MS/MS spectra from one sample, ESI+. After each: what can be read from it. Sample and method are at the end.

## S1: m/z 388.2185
129.102 999 C6H13N2O+
157.096 422 C7H13N2O2+
214.119 248 C9H16N3O3+ (C7H14N2O3 lost)
130.104 202
72.080 125 C4H10N+
86.097 93
158.099 84
187.106 69 C8H15N2O3+
167.083 64
115.086 60 C5H11N2O+
Interpretation: Ion C16H30N5O6+, likely [M+H]+ of C16H29N5O6; structure open. Confidence 0.93. Retention 48 s.

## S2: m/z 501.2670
189.087 999 C7H13N2O4+
214.119 904 C9H16N3O3+
157.097 632 C7H13N2O2+
129.102 602 C6H13N2O+
285.191 290 C13H25N4O3+
86.059 125 C4H8NO+
267.178 108
190.089 106
72.080 89 C4H10N+
313.187 87
Interpretation: Ion C21H37N6O8+, likely [M+H]+ of C21H36N6O8; structure open. Likely class: Carboxylic acids and derivatives. Confidence 0.91. Retention 77 s.
Structure candidates for C21H36N6O8 [M+H]+, most likely first: CC(C)C(NC(=O)CN)C(=O)NCC(=O)NC(C(=O)N1CC(O)CC1C(=O)NCC(=O)O)C(C)C (in silico), p=0.14 | not listed, p=0.86

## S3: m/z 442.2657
214.118 999 C9H16N3O3+
157.097 883 C7H13N2O2+
173.091 497 C7H13N2O3+
143.118 435 C7H15N2O+
299.209 428
200.140 392 C9H18N3O2+
116.070 380 C5H10NO2+
137.060 360 C8H9O2+
86.096 359 C5H12N+
129.102 336 C6H13N2O+
Interpretation: Ion C20H36N5O6+, likely [M+H]+ of C20H35N5O6; structure open. Confidence 0.91. Retention 169 s.

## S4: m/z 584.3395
129.102 999 C6H13N2O+
173.093 911
313.186 732
214.119 513
157.097 507 C7H13N2O2+
285.193 410
412.252 305
147.075 285
143.080 282 C6H11N2O2+
70.065 279 C4H8N+
Interpretation: Ion C26H46N7O8+, likely [M+H]+ of C26H45N7O8; structure open. Likely class: Polypeptides. Confidence 0.95. Retention 173 s.

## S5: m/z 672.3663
356.229 999
672.367 844 C34H48F2N7O5+ (precursor)
413.252 655
271.141 525 C8H20FN4O5+
384.225 463
441.246 461
285.154 458 C12H21N4O4+
214.119 389 C6H17FN3O4+
147.075 372 C5H11N2O3+
129.104 345
Interpretation: Ion C34H48F2N7O5+; neutral C34H47F2N7O5, RDBE 14; structure open. Retention 176 s.

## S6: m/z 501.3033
228.133 999 C10H18N3O3+
129.102 994 C6H13N2O+
171.113 896 C8H15N2O2+
143.119 762
175.109 485
299.207 393 C14H27N4O3+
86.096 360 C5H12N+
157.096 244 C7H13N2O2+
229.138 223
120.080 183 C8H10N+
Interpretation: Ion C22H41N6O7+, likely [M+H]+ of C22H40N6O7; structure open. Confidence 0.92. Retention 187 s.

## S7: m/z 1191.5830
169.049 999 C8H9O4+
247.081 818 C10H15O7+
439.356 464 C30H47O2+
187.061 439
109.028 377 C6H5O2+
457.367 366 C30H49O3+
421.346 330 C30H45O+
127.040 221 C6H7O3+
440.360 175
141.018 138 C6H5O4+
Interpretation: Ion C57H91O26+, likely [M+H]+ of C57H90O26; structure open. Likely class: Organooxygen compounds. Confidence 0.92. Retention 267 s.

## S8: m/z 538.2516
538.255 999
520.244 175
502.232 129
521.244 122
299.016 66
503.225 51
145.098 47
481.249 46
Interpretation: Unknown. Retention 300 s.

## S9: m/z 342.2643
240.233 999 C15H30NO+ (C4H6O3 lost)
85.028 506 C4H5O2+
283.193 103
157.050 93
342.264 93 C19H36NO4+ (precursor)
241.235 92
163.148 66 C12H19+ (C7H17NO4 lost)
144.102 65 C7H14NO2+ (C12H22O2 lost)
183.174 62 C12H23O+ (C7H13NO3 lost)
181.156 59
Interpretation: Ion formula C19H36NO4+; adduct and structure open. Confidence 1.00. Retention 309 s.

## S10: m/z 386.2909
386.291 999 C21H40NO5+ (precursor)
95.085 691 C7H11+
109.101 681 C8H13+
165.163 328 C12H21+
183.174 275 C12H23O+
123.117 159 C9H15+
144.103 123
81.070 123 C6H9+
83.085 103 C6H11+
96.089 70
Interpretation: Ion formula C21H40NO5+; adduct and structure open. Confidence 1.00. Retention 317 s.

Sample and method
Organism or sample type: Acinonyx jubatus
Acquired on: maXis
Extract: 50% methanol
Method: C18 UHPLC, maXis Q-TOF, positive mode
Material: feces
Treatment: diet transition phase 3
Study: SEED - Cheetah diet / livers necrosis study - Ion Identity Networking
